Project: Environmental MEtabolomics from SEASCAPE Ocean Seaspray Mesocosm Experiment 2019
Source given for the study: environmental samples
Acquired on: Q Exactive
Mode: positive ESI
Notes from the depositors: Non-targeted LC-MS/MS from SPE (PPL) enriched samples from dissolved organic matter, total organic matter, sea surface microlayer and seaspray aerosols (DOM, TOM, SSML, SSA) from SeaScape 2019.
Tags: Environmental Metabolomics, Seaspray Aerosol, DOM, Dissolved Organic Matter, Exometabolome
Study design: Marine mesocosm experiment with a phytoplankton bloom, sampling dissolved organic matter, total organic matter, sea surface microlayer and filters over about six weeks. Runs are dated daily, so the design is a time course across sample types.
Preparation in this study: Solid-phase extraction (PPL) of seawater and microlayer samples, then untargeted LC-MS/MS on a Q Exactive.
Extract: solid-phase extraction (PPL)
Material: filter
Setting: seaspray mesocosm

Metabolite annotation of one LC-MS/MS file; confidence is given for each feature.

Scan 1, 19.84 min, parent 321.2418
127.075(999) C7H11O2+|99.080(721) C6H11O+|249.185(191) C16H25O2+ (loss of C4H8O)|271.242(179)|81.070(154) C6H9+|135.117(102) C10H15+|189.163(92) C14H21+|121.101(90) C9H13+|175.148(81) C13H19+|245.190(80) C17H25O+ (loss of C3H8O2)|149.023(76)|137.132(75) C10H17+|261.221(74) C18H29O+ (loss of C2H4O2)|109.065(71) C7H9O+|109.100(70) C8H13+|95.085(67) C7H11+|149.132(67) C11H17+|123.116(65) C9H15+
Result: Ion formula C20H33O3+; adduct and structure open. Estimated probability 0.99.

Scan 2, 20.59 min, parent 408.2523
190.122(999) C12H16NO+|217.122(624) C14H17O2+|161.096(118) C11H13O+|133.101(51) C10H13+|189.127(49) C13H17O+|175.111(48) C12H15O+|246.148(38)|408.251(32) C26H34NO3+ precursor|191.143(17)|176.106(16)|218.118(15)|390.243(14)|161.132(10)
Result: Ion formula C26H34NO3+; adduct and structure open. Estimated probability 0.90.

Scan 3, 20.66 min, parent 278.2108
278.211(999) C17H28NO2+ precursor|166.086(972) C9H12NO2+ (piece *OC(=O)c1ccc(N(C)C)cc1)|151.062(178) C8H9NO2+•
Result: 2-Ethylhexyl 4-(dimethylamino)benzoate, CCCCC(CC)COC(=O)c1ccc(N(C)C)cc1; C17H27NO2, [M+H]+. No standard was run. Likely class: Benzene and substituted derivatives. Estimated probability 0.93.
Ranked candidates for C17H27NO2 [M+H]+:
0.93 2-Ethylhexyl 4-(dimethylamino)benzoate, CCCCC(CC)COC(=O)c1ccc(N(C)C)cc1
0.07 other
